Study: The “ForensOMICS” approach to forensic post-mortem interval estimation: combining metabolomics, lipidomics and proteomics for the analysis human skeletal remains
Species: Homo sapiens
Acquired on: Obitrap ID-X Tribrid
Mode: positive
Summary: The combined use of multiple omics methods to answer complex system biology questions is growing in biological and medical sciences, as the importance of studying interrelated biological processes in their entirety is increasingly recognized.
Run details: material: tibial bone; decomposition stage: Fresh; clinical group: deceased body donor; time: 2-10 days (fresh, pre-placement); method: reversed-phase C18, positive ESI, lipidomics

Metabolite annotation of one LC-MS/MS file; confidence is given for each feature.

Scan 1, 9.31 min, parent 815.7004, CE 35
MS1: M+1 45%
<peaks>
125.000 6 "C2H6O4P+"
184.074 100 "C5H15NO4P+"
815.703 5 "C47H96N2O6P+ (precursor)"
</peaks>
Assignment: sphingomyelin; SM 42:1;O2; C47H95N2O6P; [M+H]+.

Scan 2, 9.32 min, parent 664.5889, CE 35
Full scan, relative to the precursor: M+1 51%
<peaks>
337.274 45 "C21H37O3+"
339.291 32 "C21H39O3+"
365.307 23 "C23H41O3+"
367.322 42
440.208 25
495.267 18
496.270 40
552.333 35
608.396 41
629.551 100 "C41H73O4+ loss of H2O + NH3"
</peaks>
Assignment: DG 38:3, C41H74O5, [M+NH4]+; diacylglycerol by its class-specific fragments. Sum composition; the individual chains are not resolved.

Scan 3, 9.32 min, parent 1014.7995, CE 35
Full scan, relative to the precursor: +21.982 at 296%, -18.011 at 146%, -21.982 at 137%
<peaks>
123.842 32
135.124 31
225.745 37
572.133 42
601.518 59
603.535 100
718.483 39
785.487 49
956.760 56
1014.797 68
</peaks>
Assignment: Unassigned.

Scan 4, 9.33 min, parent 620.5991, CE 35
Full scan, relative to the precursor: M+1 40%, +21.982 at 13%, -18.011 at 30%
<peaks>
82.065 7 "C5H8N+"
236.238 45 "C16H30N+"
250.253 9 "C17H32N+"
252.269 6 "C17H34N+"
262.253 100 "C18H32N+"
264.269 72 "C18H34N+"
280.264 11 "C18H34NO+"
282.280 8 "C18H36NO+"
584.577 12 "C40H74NO+ loss of 2 H2O"
602.588 47 "C40H76NO2+ loss of H2O"
</peaks>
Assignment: Level 3: Cer 40:2;O2 | C40H77NO3 | [M+H]+.

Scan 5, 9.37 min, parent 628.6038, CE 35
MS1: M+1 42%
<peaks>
89.060 11
133.086 9
250.253 7 "C17H32N+"
262.253 89 "C18H32N+"
264.269 100 "C18H34N+"
280.264 11 "C18H34NO+"
282.280 13 "C18H36NO+"
415.255 8
610.593 11 "C42H76NO+ loss of H2O"
628.604 31 "C42H78NO2+ (precursor)"
</peaks>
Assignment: Composition C42H78NO2+; not identified further.

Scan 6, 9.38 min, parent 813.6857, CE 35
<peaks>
87.044 3
89.060 11
117.091 2
125.000 3
133.086 11
184.074 100 "C5H15NO4P+"
813.682 4 "C47H94N2O6P+ (precursor)"
</peaks>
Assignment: Lipid SM 42:2;O2 (C47H93N2O6P, [M+H]+); chains and positions are not fixed.

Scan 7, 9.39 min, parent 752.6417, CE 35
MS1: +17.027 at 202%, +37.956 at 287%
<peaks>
95.085 25 "C7H11+"
133.086 8
227.201 22 "C14H27O2+"
265.253 5 "C18H33O+"
369.353 6 "C27H45+"
453.359 56 "C27H49O5+"
479.375 100 "C29H51O5+"
577.520 51 "C37H69O4+ loss of C8H17NO3"
589.872 6
735.619 5
</peaks>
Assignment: Composition C45H86NO7+; not identified further.

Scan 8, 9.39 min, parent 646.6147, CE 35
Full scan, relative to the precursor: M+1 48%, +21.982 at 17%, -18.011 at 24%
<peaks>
82.065 12 "C5H8N+"
262.253 78 "C18H32N+"
263.257 57
264.269 100 "C18H34N+"
265.272 74
280.264 9 "C18H34NO+"
282.280 11 "C18H36NO+"
283.283 10
611.597 22
629.608 63
</peaks>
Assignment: Lipid: Cer 42:3;O2 (C42H79NO3, [M+H]+).

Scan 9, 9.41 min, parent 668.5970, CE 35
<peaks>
85.101 1 "C6H13+"
87.044 1 "C4H7O2+"
89.060 9
90.063 1
133.086 4
177.112 2
221.139 1
283.174 1
342.916 1
668.597 100 "C42H79NNaO3+ (precursor)"
</peaks>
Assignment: Lipid Cer 42:3;O2 (C42H79NO3, [M+Na]+); chains and positions are not fixed. This ion alone may not settle the call.

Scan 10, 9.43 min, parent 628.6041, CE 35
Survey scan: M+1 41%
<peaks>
89.060 40
133.086 32
177.112 12
262.253 92 "C18H32N+"
264.269 100 "C18H34N+"
280.264 11 "C18H34NO+"
282.279 11 "C18H36NO+"
309.279 10 "C20H37O2+"
415.254 22
628.604 35 "C42H78NO2+ (precursor)"
</peaks>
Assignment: Composition C42H78NO2+; not identified further. This ion alone may not settle the call.

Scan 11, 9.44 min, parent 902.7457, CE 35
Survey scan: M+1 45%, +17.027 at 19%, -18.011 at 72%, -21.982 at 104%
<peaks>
95.086 38 "C7H11+"
133.086 51
293.212 100 "C18H29O3+"
571.473 38 "C37H63O4+"
573.488 55 "C37H65O4+"
575.504 100 "C37H67O4+"
597.489 41 "C39H65O4+"
603.464 61 "C37H63O6+"
631.492 54 "C39H67O6+"
851.714 75
</peaks>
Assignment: C55H100NO8+; most likely C55H96O8 as [M+NH4]+. No structure assigned.

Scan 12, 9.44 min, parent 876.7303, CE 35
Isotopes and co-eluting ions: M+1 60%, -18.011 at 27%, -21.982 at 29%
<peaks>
95.085 22 "C7H11+"
121.101 20 "C9H13+"
261.221 20 "C18H29O+"
277.216 28 "C18H29O2+"
293.211 45 "C18H29O3+"
547.473 100 "C35H63O4+"
549.488 21 "C35H65O4+"
571.473 34 "C37H63O4+"
587.467 47 "C37H63O5+"
825.698 25
</peaks>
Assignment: Tentative composition C53H98NO8+.

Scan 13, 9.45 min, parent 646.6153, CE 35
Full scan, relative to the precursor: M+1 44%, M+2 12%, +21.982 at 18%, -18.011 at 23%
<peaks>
82.065 6 "C5H8N+"
89.060 6
250.253 7 "C17H32N+"
252.269 8 "C17H34N+"
262.253 90 "C18H32N+"
264.269 100 "C18H34N+"
280.264 10 "C18H34NO+"
282.280 12 "C18H36NO+"
610.593 13 "C42H76NO+ loss of 2 H2O"
628.604 49 "C42H78NO2+ loss of H2O"
</peaks>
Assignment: Level 3: Cer 42:3;O2 | C42H79NO3 | [M+H]+.

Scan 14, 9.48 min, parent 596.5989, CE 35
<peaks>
85.101 34 "C6H13+"
89.060 84
133.086 48
135.877 20
257.963 21
283.264 23 "C18H35O2+"
312.327 30 "C20H42NO+"
578.588 100 "C38H76NO2+ loss of H2O"
579.483 70
596.599 85 "C38H78NO3+ (precursor)"
</peaks>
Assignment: Composition C38H78NO3+; not identified further.

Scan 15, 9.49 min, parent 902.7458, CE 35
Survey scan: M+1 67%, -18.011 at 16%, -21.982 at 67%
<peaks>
95.085 29 "C7H11+"
293.212 100 "C18H29O3+"
573.489 68 "C37H65O4+"
575.504 48 "C37H67O4+"
587.468 32 "C37H63O5+"
597.489 34 "C39H65O4+"
603.463 61 "C37H63O6+"
613.484 37 "C39H65O5+"
631.494 59 "C39H67O6+"
851.713 41
</peaks>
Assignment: C55H100NO8+; most likely C55H96O8 as [M+NH4]+. No structure assigned.

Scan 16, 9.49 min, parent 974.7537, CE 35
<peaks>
252.269 10 "C17H34N+"
264.269 100 "C18H34N+"
282.280 11 "C18H36NO+"
368.390 3
577.521 5 "C37H69O4+"
603.536 6 "C39H71O4+"
614.625 11 "C42H80NO+"
632.635 45 "C42H82NO2+"
794.690 3
956.741 20 "C54H102NO12+ loss of H2O"
</peaks>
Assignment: C54H104NO13+; most likely C54H103NO13 as [M+H]+. No structure assigned.

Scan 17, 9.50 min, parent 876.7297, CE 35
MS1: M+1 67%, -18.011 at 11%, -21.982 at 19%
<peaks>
93.070 13 "C7H9+"
95.085 18 "C7H11+"
121.101 17 "C9H13+"
277.216 32 "C18H29O2+"
293.211 28 "C18H29O3+"
547.473 100 "C35H63O4+"
559.436 14 "C35H59O5+"
571.472 22 "C37H63O4+"
587.468 37 "C37H63O5+"
825.698 20
</peaks>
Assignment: Composition C53H98NO8+; not identified further.

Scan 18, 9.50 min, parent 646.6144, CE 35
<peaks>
82.065 4 "C5H8N+"
89.060 9
133.086 7
252.269 8 "C17H34N+"
262.253 41 "C18H32N+"
264.269 100 "C18H34N+"
280.264 6 "C18H34NO+"
282.280 12 "C18H36NO+"
610.594 12 "C42H76NO+ loss of 2 H2O"
628.604 37 "C42H78NO2+ loss of H2O"
</peaks>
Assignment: Lipid Cer 42:3;O2 (C42H79NO3, [M+H]+); chains and positions are not fixed.

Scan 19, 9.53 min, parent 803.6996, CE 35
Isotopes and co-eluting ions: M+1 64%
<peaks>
125.000 7 "C2H6O4P+"
184.074 100 "C5H15NO4P+"
803.704 8 "C46H96N2O6P+ (precursor)"
</peaks>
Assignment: [M+H]+ of SM 41:0;O2, C46H95N2O6P (rule-based lipid annotation). Sum composition; the individual chains are not resolved.

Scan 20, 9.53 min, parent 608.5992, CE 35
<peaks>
89.060 12
133.086 8
236.238 9 "C16H30N+"
250.254 15 "C17H32N+"
264.269 10 "C18H34N+"
266.285 10 "C18H36N+"
278.285 100 "C19H36N+"
296.296 11 "C19H38NO+"
572.579 7
590.589 28 "C39H76NO2+ loss of H2O"
</peaks>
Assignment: C39H78NO3+; most likely C39H77NO3 as [M+H]+. No structure assigned.
